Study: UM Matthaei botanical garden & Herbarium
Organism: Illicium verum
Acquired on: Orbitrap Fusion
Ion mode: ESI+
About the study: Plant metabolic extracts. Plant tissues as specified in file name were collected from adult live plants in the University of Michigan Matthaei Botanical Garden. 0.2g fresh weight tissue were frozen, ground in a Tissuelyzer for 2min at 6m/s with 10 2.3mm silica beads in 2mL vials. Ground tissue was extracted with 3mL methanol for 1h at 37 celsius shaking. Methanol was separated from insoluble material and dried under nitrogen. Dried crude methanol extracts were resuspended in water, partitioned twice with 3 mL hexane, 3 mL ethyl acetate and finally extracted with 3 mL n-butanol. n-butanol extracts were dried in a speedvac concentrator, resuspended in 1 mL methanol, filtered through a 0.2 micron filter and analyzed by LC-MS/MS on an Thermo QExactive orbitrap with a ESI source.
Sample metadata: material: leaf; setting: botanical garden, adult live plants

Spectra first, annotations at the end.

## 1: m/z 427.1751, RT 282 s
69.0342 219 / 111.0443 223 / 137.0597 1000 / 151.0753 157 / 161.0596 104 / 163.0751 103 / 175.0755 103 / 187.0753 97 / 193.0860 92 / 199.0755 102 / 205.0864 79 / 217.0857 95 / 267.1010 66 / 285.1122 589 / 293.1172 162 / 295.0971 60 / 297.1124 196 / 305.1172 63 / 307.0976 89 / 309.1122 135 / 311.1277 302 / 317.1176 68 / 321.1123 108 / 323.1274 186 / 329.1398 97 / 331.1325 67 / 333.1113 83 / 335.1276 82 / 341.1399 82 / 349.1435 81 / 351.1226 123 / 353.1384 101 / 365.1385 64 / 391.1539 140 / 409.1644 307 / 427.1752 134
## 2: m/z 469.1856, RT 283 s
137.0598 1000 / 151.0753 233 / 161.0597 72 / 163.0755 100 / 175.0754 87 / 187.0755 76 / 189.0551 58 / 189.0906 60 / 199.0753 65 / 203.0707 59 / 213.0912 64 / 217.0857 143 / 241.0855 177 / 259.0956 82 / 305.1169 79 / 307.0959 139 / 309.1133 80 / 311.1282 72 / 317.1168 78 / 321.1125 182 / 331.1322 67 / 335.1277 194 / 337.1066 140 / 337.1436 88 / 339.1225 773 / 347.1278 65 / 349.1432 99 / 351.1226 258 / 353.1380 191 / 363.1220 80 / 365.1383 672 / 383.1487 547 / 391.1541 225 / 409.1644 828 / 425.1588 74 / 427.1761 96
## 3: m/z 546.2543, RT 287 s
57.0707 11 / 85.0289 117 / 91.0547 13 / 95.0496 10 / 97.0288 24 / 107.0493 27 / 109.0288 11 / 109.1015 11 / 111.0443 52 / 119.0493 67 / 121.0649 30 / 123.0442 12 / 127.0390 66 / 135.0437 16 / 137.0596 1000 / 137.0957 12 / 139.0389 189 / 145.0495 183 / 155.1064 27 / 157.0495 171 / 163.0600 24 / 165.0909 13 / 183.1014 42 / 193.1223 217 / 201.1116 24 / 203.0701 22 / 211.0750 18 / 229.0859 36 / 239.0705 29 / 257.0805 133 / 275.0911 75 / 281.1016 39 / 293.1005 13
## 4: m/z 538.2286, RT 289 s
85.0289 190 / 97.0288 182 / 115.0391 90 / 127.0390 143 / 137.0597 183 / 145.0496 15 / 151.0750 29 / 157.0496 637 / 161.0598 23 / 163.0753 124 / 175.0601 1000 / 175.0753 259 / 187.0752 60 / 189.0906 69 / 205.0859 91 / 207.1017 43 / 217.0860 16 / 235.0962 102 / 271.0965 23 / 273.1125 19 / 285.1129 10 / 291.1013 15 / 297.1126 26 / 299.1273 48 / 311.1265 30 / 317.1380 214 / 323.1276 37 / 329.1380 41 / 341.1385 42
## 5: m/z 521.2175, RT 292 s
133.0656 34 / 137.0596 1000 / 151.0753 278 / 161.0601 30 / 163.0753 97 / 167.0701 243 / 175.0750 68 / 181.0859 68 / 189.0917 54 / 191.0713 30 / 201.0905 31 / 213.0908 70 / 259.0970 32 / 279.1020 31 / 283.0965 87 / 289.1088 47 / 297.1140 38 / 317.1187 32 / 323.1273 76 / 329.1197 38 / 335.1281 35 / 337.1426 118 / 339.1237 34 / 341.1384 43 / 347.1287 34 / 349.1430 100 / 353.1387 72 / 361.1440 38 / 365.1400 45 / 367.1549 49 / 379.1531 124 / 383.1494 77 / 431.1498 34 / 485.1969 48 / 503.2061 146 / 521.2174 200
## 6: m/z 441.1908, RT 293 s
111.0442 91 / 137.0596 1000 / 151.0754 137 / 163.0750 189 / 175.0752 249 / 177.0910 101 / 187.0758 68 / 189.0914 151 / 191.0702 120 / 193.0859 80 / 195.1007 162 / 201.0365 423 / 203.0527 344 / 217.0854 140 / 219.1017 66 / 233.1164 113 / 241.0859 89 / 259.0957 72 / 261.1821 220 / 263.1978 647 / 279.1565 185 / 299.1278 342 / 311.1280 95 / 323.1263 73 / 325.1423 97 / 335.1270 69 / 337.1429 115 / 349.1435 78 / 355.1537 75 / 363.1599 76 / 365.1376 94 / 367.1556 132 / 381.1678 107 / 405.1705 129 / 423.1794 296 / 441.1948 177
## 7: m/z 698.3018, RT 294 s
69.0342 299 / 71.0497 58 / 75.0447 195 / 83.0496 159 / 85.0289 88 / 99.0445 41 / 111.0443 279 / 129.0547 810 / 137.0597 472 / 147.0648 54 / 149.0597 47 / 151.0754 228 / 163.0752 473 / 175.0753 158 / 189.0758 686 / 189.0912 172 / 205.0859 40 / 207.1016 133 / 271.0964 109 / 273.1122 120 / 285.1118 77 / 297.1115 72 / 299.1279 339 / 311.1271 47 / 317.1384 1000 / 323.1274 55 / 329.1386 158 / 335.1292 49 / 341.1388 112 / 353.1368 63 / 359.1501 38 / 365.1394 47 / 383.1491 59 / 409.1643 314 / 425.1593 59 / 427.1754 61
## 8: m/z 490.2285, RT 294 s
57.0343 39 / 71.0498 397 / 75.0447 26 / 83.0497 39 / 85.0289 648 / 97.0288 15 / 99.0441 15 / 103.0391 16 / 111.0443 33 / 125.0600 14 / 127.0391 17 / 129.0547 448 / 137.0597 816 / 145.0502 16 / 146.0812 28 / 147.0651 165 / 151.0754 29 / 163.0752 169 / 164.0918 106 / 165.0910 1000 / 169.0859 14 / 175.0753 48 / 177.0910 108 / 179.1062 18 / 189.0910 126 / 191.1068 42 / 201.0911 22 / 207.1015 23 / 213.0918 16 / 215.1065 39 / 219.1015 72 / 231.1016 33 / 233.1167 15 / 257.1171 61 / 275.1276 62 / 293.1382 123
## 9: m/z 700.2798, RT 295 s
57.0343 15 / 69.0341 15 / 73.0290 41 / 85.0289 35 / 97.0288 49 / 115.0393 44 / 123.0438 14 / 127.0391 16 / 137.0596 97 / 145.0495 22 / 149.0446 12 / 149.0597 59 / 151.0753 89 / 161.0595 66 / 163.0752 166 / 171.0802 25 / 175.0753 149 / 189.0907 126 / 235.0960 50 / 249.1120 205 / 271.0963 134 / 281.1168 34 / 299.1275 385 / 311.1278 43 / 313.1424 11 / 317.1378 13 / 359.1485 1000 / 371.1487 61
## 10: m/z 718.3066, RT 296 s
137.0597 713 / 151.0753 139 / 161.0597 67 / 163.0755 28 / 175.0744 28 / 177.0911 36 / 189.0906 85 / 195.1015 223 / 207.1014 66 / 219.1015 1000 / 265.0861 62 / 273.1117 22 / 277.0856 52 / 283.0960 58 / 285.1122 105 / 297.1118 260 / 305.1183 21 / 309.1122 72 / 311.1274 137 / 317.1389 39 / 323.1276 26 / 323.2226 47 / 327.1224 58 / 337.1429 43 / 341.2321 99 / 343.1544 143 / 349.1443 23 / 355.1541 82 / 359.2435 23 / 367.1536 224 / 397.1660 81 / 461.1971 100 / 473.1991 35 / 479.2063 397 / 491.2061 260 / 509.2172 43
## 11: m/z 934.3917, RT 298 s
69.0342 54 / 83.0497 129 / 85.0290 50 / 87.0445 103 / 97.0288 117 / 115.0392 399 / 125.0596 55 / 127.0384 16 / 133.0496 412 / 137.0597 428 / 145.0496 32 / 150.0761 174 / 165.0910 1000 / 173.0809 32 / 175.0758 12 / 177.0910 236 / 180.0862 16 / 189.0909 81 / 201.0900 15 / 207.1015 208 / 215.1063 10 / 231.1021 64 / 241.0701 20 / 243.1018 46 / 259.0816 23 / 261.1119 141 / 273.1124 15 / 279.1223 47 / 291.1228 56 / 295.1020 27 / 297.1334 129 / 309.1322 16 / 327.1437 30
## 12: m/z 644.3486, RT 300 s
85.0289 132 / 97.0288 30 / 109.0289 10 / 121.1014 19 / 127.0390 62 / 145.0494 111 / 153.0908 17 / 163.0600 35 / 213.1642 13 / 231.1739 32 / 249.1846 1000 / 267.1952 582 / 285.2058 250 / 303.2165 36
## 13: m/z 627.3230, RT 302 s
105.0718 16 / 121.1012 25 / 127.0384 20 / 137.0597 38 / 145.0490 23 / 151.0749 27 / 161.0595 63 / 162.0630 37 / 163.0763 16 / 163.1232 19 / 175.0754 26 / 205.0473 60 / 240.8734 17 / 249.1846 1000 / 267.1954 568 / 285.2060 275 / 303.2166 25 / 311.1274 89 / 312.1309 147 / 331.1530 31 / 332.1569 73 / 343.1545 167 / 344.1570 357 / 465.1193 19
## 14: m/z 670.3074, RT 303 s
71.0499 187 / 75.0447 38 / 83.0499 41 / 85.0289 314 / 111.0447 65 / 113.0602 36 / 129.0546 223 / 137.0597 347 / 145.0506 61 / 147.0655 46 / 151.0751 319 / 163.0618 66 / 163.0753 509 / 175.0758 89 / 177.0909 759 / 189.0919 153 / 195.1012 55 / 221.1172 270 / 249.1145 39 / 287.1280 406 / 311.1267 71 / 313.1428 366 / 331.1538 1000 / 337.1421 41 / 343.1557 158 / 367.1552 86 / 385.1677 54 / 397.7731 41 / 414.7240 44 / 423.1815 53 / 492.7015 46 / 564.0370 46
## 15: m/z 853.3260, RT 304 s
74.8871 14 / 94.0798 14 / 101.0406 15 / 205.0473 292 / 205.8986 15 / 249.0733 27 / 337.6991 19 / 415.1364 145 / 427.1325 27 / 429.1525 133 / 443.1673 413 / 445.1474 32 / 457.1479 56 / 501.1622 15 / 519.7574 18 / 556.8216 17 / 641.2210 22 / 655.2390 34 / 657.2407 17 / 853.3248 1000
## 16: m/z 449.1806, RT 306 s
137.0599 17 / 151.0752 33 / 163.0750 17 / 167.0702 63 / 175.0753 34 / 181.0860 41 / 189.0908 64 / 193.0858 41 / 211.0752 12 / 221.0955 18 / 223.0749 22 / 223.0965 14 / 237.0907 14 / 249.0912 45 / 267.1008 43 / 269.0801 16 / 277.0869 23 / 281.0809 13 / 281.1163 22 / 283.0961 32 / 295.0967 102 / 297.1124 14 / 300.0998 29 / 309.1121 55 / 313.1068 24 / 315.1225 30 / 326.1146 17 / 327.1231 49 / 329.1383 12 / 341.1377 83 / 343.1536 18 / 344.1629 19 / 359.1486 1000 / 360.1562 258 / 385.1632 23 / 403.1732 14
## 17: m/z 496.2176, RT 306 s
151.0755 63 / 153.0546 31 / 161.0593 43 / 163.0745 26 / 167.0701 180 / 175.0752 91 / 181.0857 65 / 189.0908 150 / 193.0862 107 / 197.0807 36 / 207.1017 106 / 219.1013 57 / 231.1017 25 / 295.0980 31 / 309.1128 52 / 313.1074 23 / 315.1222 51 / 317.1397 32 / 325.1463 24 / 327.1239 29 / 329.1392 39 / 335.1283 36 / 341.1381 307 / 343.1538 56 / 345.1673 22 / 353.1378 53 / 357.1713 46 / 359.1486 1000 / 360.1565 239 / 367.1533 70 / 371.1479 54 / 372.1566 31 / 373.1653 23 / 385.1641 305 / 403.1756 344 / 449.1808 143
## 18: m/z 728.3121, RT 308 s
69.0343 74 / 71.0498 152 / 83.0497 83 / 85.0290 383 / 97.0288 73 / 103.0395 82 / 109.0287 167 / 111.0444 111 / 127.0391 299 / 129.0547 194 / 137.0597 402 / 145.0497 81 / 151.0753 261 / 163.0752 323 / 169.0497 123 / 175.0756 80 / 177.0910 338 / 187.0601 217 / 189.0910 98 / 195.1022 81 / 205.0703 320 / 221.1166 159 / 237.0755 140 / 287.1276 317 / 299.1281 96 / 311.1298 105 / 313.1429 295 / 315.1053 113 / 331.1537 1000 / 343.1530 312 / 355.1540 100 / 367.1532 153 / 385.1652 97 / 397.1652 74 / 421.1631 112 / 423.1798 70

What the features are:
1 (427.1751): The ion is best explained as C24H27O7+.
Fragment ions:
  69.0342 = C4H5O+
  111.0443 = C6H7O2+
  151.0753 = C9H11O2+
  161.0596 = C10H9O2+
  163.0751 = C10H11O2+
  175.0755 = C11H11O2+
  187.0753 = C12H11O2+
  193.0860 = C11H13O3+
  199.0755 = C13H11O2+
  205.0864 = C12H13O3+
  217.0857 = C13H13O3+
  267.1010 = C17H15O3+ (loss of C7H12O4)
  285.1122 = C17H17O4+ (loss of C7H10O3)
  293.1172 = C19H17O3+ (loss of C5H10O4)
  295.0971 = C18H15O4+ (loss of C6H12O3)
  297.1124 = C18H17O4+ (loss of C6H10O3)
  305.1172 = C20H17O3+ (loss of C4H10O4)
  307.0976 = C19H15O4+ (loss of C5H12O3)
  309.1122 = C19H17O4+ (loss of C5H10O3)
  311.1277 = C19H19O4+ (loss of C5H8O3)
  317.1176 = C21H17O3+ (loss of C3H10O4)
  321.1123 = C20H17O4+ (loss of C4H10O3)
  323.1274 = C20H19O4+ (loss of C4H8O3)
  329.1398 = C19H21O5+ (loss of C5H6O2)
  331.1325 = C22H19O3+ (loss of C2H8O4)
  333.1113 = C21H17O4+ (loss of C3H10O3)
  335.1276 = C21H19O4+ (loss of C3H8O3)
  341.1399 = C20H21O5+ (loss of C4H6O2)
  349.1435 = C22H21O4+ (loss of C2H6O3)
  351.1226 = C21H19O5+ (loss of C3H8O2)
  353.1384 = C21H21O5+ (loss of C3H6O2)
  365.1385 = C22H21O5+ (loss of C2H6O2)
  391.1539 = C24H23O5+ (loss of 2 H2O)
  409.1644 = C24H25O6+ (loss of H2O)
  427.1752 = precursor
2 (469.1856): The ion is C26H29O8+. Confidence 0.94.
Fragment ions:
  151.0753 = C9H11O2+
  161.0597 = C10H9O2+
  163.0755 = C10H11O2+
  175.0754 = C11H11O2+
  187.0755 = C12H11O2+
  189.0551 = C11H9O3+
  189.0906 = C12H13O2+
  199.0753 = C13H11O2+
  203.0707 = C12H11O3+
  213.0912 = C14H13O2+
  217.0857 = C13H13O3+
  241.0855 = C15H13O3+
  259.0956 = C15H15O4+
  305.1169 = C20H17O3+ (loss of C6H12O5)
  307.0959 = C19H15O4+ (loss of C7H14O4)
  309.1133 = C19H17O4+ (loss of C7H12O4)
  311.1282 = C19H19O4+ (loss of C7H10O4)
  317.1168 = C21H17O3+ (loss of C5H12O5)
  321.1125 = C20H17O4+ (loss of C6H12O4)
  331.1322 = C22H19O3+ (loss of C4H10O5)
  335.1277 = C21H19O4+ (loss of C5H10O4)
  337.1066 = C20H17O5+ (loss of C6H12O3)
  337.1436 = C21H21O4+ (loss of C5H8O4)
  339.1225 = C20H19O5+ (loss of C6H10O3)
  347.1278 = C22H19O4+ (loss of C4H10O4)
  349.1432 = C22H21O4+ (loss of C4H8O4)
  351.1226 = C21H19O5+ (loss of C5H10O3)
  353.1380 = C21H21O5+ (loss of C5H8O3)
  363.1220 = C22H19O5+ (loss of C4H10O3)
  365.1383 = C22H21O5+ (loss of C4H8O3)
  383.1487 = C22H23O6+ (loss of C4H6O2)
  391.1541 = C24H23O5+ (loss of C2H6O3)
  409.1644 = C24H25O6+ (loss of C2H4O2)
  425.1588 = C24H25O7+ (loss of C2H4O)
  427.1761 = C24H27O7+ (loss of C2H2O)
3 (546.2543): Likely formula C25H36O12 ([M+NH4]+, ion C25H40NO12+). Confidence 0.91.
Fragment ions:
  85.0289 = C4H5O2+
  111.0443 = C6H7O2+
  119.0493 = C8H7O+
  127.0390 = C6H7O3+
  139.0389 = C7H7O3+
  145.0495 = C6H9O4+
  157.0495 = C7H9O4+
  183.1014 = C10H15O3+
  193.1223 = C12H17O2+
  257.0805 = C15H13O4+
  275.0911 = C15H15O5+
4 (538.2286): Likely formula C26H32O11 ([M+NH4]+, ion C26H36NO11+).
Fragment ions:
  85.0289 = C4H5O2+
  97.0288 = C5H5O2+
  115.0391 = C5H7O3+
  127.0390 = C6H7O3+
  157.0496 = C7H9O4+
  163.0753 = C10H11O2+
  175.0601 = C7H11O5+
  175.0753 = C11H11O2+
  187.0752 = C12H11O2+
  189.0906 = C12H13O2+
  205.0859 = C12H13O3+
  207.1017 = C12H15O3+
  235.0962 = C13H15O4+
  299.1273 = C18H19O4+
  317.1380 = C18H21O5+
  329.1380 = C19H21O5+
  341.1385 = C20H21O5+ (loss of C6H15NO6)
5 (521.2175): The ion is C30H33O8+.
Fragment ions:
  151.0753 = C9H11O2+
  163.0753 = C10H11O2+
  167.0701 = C9H11O3+
  175.0750 = C11H11O2+
  181.0859 = C10H13O3+
  189.0917 = C12H13O2+
  213.0908 = C14H13O2+
  283.0965 = C17H15O4+
  289.1088 = C16H17O5+
  323.1273 = C20H19O4+ (loss of C10H14O4)
  337.1426 = C21H21O4+ (loss of C9H12O4)
  341.1384 = C20H21O5+ (loss of C10H12O3)
  349.1430 = C22H21O4+ (loss of C8H12O4)
  353.1387 = C21H21O5+ (loss of C9H12O3)
  365.1400 = C22H21O5+ (loss of C8H12O3)
  367.1549 = C22H23O5+ (loss of C8H10O3)
  379.1531 = C23H23O5+ (loss of C7H10O3)
  383.1494 = C22H23O6+ (loss of C8H10O2)
  485.1969 = C30H29O6+ (loss of 2 H2O)
  503.2061 = C30H31O7+ (loss of H2O)
  521.2174 = precursor
6 (441.1908): The ion is C25H29O7+. Confidence 0.93.
Fragment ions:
  111.0442 = C6H7O2+
  151.0754 = C9H11O2+
  163.0750 = C10H11O2+
  175.0752 = C11H11O2+
  177.0910 = C11H13O2+
  187.0758 = C12H11O2+
  189.0914 = C12H13O2+
  191.0702 = C11H11O3+
  193.0859 = C11H13O3+
  195.1007 = C11H15O3+
  217.0854 = C13H13O3+
  219.1017 = C13H15O3+
  233.1164 = C14H17O3+
  241.0859 = C15H13O3+
  259.0957 = C15H15O4+ (loss of C10H14O3)
  299.1278 = C18H19O4+ (loss of C7H10O3)
  311.1280 = C19H19O4+ (loss of C6H10O3)
  323.1263 = C20H19O4+ (loss of C5H10O3)
  325.1423 = C20H21O4+ (loss of C5H8O3)
  335.1270 = C21H19O4+ (loss of C4H10O3)
  337.1429 = C21H21O4+ (loss of C4H8O3)
  349.1435 = C22H21O4+ (loss of C3H8O3)
  355.1537 = C21H23O5+ (loss of C4H6O2)
  363.1599 = C23H23O4+ (loss of C2H6O3)
  365.1376 = C22H21O5+ (loss of C3H8O2)
  367.1556 = C22H23O5+ (loss of C3H6O2)
  381.1678 = C23H25O5+ (loss of C2H4O2)
  405.1705 = C25H25O5+ (loss of 2 H2O)
  423.1794 = C25H27O6+ (loss of H2O)
  441.1948 = precursor
7 (698.3018): Likely formula C33H44O15 ([M+NH4]+, ion C33H48NO15+).
Fragment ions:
  69.0342 = C4H5O+
  71.0497 = C4H7O+
  75.0447 = C3H7O2+
  83.0496 = C5H7O+
  85.0289 = C4H5O2+
  99.0445 = C5H7O2+
  111.0443 = C6H7O2+
  129.0547 = C6H9O3+
  147.0648 = C6H11O4+
  149.0597 = C9H9O2+
  151.0754 = C9H11O2+
  163.0752 = C10H11O2+
  175.0753 = C11H11O2+
  189.0758 = C8H13O5+
  189.0912 = C12H13O2+
  205.0859 = C12H13O3+
  207.1016 = C12H15O3+
  271.0964 = C16H15O4+
  273.1122 = C16H17O4+
  285.1118 = C17H17O4+
  297.1115 = C18H17O4+
  299.1279 = C18H19O4+
  311.1271 = C19H19O4+
  317.1384 = C18H21O5+
  323.1274 = C20H19O4+
  329.1386 = C19H21O5+
  335.1292 = C21H19O4+
  341.1388 = C20H21O5+
  353.1368 = C21H21O5+
  365.1394 = C22H21O5+
  383.1491 = C22H23O6+
  427.1754 = C24H27O7+
8 (490.2285): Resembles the [M+NH4]+ spectrum of Glucopyranoside, 4-ethenylphenyl 6-O-(6-deoxy-alpha-L-mannopyranosyl)- (C=Cc1ccc(OC2OC(COC3OC(C)C(O)C(O)C3O)C(O)C(O)C2O)cc1, m/z 446.2021); the precursor differs by +C2H4O. Ion C22H36NO11+, neutral C22H32O11. The scaffold is a hypothesis.
Fragment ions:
  57.0343 = C3H5O+
  71.0498 = C4H7O+
  75.0447 = C3H7O2+
  83.0497 = C5H7O+
  85.0289 = C4H5O2+
  97.0288 = C5H5O2+
  99.0441 = C5H7O2+
  103.0391 = C4H7O3+
  111.0443 = C6H7O2+
  127.0391 = C6H7O3+
  129.0547 = C6H9O3+
  145.0502 = C6H9O4+
  146.0812 = C6H12NO3+
  147.0651 = C6H11O4+
  151.0754 = C9H11O2+
  163.0752 = C10H11O2+
  164.0918 = C6H14NO4+
  165.0910 = C10H13O2+
  175.0753 = C11H11O2+
  177.0910 = C11H13O2+
  189.0910 = C12H13O2+
  191.1068 = C12H15O2+
  207.1015 = C12H15O3+
  219.1015 = C13H15O3+
  231.1016 = C14H15O3+
9 (700.2798): Likely formula C32H42O16 ([M+NH4]+, ion C32H46NO16+).
Fragment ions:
  73.0290 = C3H5O2+
  97.0288 = C5H5O2+
  115.0393 = C5H7O3+
  149.0597 = C9H9O2+
  151.0753 = C9H11O2+
  161.0595 = C10H9O2+
  163.0752 = C10H11O2+
  175.0753 = C11H11O2+
  189.0907 = C12H13O2+
  235.0960 = C13H15O4+
  249.1120 = C14H17O4+
  271.0963 = C16H15O4+
  299.1275 = C18H19O4+
  311.1278 = C19H19O4+
  359.1485 = C20H23O6+
  371.1487 = C21H23O6+
10 (718.3066): Likely formula C36H44O14 ([M+NH4]+, ion C36H48NO14+). Likely class: 2-arylbenzofuran flavonoids.
Fragment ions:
  151.0753 = C9H11O2+
  161.0597 = C10H9O2+
  189.0906 = C12H13O2+
  195.1015 = C11H15O3+
  207.1014 = C12H15O3+
  219.1015 = C13H15O3+
  265.0861 = C17H13O3+
  277.0856 = C18H13O3+
  283.0960 = C17H15O4+
  285.1122 = C17H17O4+
  297.1118 = C18H17O4+
  309.1122 = C19H17O4+
  311.1274 = C19H19O4+
  323.2226 = C19H31O4+
  327.1224 = C19H19O5+
  337.1429 = C21H21O4+
  341.2321 = C19H33O5+
  343.1544 = C20H23O5+
  355.1541 = C21H23O5+
  367.1536 = C22H23O5+
  397.1660 = C23H25O6+
  461.1971 = C28H29O6+
  479.2063 = C28H31O7+
  491.2061 = C29H31O7+
  509.2172 = C29H33O8+
11 (934.3917): Likely formula C21H30O11 ([2M+NH4]+, ion C42H64NO22+). Another ion of the same compound would help confirm this. Confidence 0.92.
Fragment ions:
  69.0342 = C4H5O+
  83.0497 = C5H7O+
  85.0290 = C4H5O2+
  87.0445 = C4H7O2+
  97.0288 = C5H5O2+
  115.0392 = C5H7O3+
  125.0596 = C7H9O2+
  133.0496 = C5H9O4+
  150.0761 = C5H12NO4+
  165.0910 = C10H13O2+
  177.0910 = C11H13O2+
  189.0909 = C12H13O2+
  207.1015 = C12H15O3+
  231.1021 = C14H15O3+
  243.1018 = C15H15O3+
  261.1119 = C15H17O4+
  279.1223 = C15H19O5+
  291.1228 = C16H19O5+
  297.1334 = C15H21O6+
12 (644.3486): Likely formula C28H50O15 ([M+NH4]+, ion C28H54NO15+). Confidence 0.99.
Fragment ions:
  85.0289 = C4H5O2+
  127.0390 = C6H7O3+
  145.0494 = C6H9O4+
  249.1846 = C16H25O2+
  267.1952 = C16H27O3+
  285.2058 = C16H29O4+
13 (627.3230): Likely formula C28H50O15 ([M+H]+, ion C28H51O15+).
Fragment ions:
  161.0595 = C10H9O2+
  249.1846 = C16H25O2+
  267.1954 = C16H27O3+
  285.2060 = C16H29O4+
  311.1274 = C19H19O4+
  343.1545 = C20H23O5+
  344.1570 = C27H20+•
14 (670.3074): Likely formula C32H44O14 ([M+NH4]+, ion C32H48NO14+). Likely class: 2-arylbenzofuran flavonoids.
Fragment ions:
  71.0499 = C4H7O+
  83.0499 = C5H7O+
  85.0289 = C4H5O2+
  111.0447 = C6H7O2+
  129.0546 = C6H9O3+
  145.0506 = C6H9O4+
  147.0655 = C6H11O4+
  151.0751 = C9H11O2+
  163.0753 = C10H11O2+
  175.0758 = C11H11O2+
  177.0909 = C11H13O2+
  189.0919 = C12H13O2+
  195.1012 = C11H15O3+
  221.1172 = C13H17O3+
  287.1280 = C17H19O4+
  311.1267 = C19H19O4+
  313.1428 = C19H21O4+
  331.1538 = C19H23O5+
  337.1421 = C21H21O4+
  343.1557 = C20H23O5+
  367.1552 = C22H23O5+
15 (853.3260): Not annotated.
16 (449.1806): Likely formula C23H28O9 ([M+H]+, ion C23H29O9+). Confidence 0.91.
Fragment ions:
  167.0702 = C9H11O3+
  181.0860 = C10H13O3+
  189.0908 = C12H13O2+
  193.0858 = C11H13O3+
  267.1008 = C17H15O3+ (loss of C6H14O6)
  327.1231 = C19H19O5+ (loss of C4H10O4)
  341.1377 = C20H21O5+ (loss of C3H8O4)
  359.1486 = C20H23O6+ (loss of C3H6O3)
  360.1562 = C20H24O6+•
17 (496.2176): Likely formula C24H30O10 ([M+NH4]+, ion C24H34NO10+).
Fragment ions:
  151.0755 = C9H11O2+
  161.0593 = C10H9O2+
  167.0701 = C9H11O3+
  175.0752 = C11H11O2+
  181.0857 = C10H13O3+
  189.0908 = C12H13O2+
  193.0862 = C11H13O3+
  207.1017 = C12H15O3+
  219.1013 = C13H15O3+
  315.1222 = C18H19O5+ (loss of C6H15NO5)
  343.1538 = C20H23O5+ (loss of C4H11NO5)
  353.1378 = C21H21O5+ (loss of C3H13NO5)
  357.1713 = C21H25O5+ (loss of C3H9NO5)
  359.1486 = C20H23O6+ (loss of C4H11NO4)
  360.1565 = C20H24O6+•
  367.1533 = C22H23O5+ (loss of C2H11NO5)
  371.1479 = C21H23O6+ (loss of C3H11NO4)
  385.1641 = C22H25O6+ (loss of C2H9NO4)
  403.1756 = C22H27O7+ (loss of C2H7NO3)
  449.1808 = C23H29O9+ (loss of CH5NO)
18 (728.3121): Likely formula C34H46O16 ([M+NH4]+, ion C34H50NO16+). Likely class: 2-arylbenzofuran flavonoids. Confidence 0.97.
Fragment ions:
  69.0343 = C4H5O+
  71.0498 = C4H7O+
  83.0497 = C5H7O+
  85.0290 = C4H5O2+
  97.0288 = C5H5O2+
  103.0395 = C4H7O3+
  109.0287 = C6H5O2+
  111.0444 = C6H7O2+
  127.0391 = C6H7O3+
  129.0547 = C6H9O3+
  145.0497 = C6H9O4+
  151.0753 = C9H11O2+
  163.0752 = C10H11O2+
  169.0497 = C8H9O4+
  175.0756 = C11H11O2+
  177.0910 = C11H13O2+
  187.0601 = C8H11O5+
  189.0910 = C12H13O2+
  195.1022 = C11H15O3+
  205.0703 = C8H13O6+
  221.1166 = C13H17O3+
  237.0755 = C12H13O5+
  287.1276 = C17H19O4+
  299.1281 = C18H19O4+
  311.1298 = C19H19O4+
  313.1429 = C19H21O4+
  315.1053 = C24H13N+•
  331.1537 = C19H23O5+
  343.1530 = C20H23O5+
  355.1540 = C21H23O5+
  367.1532 = C22H23O5+
  385.1652 = C22H25O6+
  397.1652 = C23H25O6+
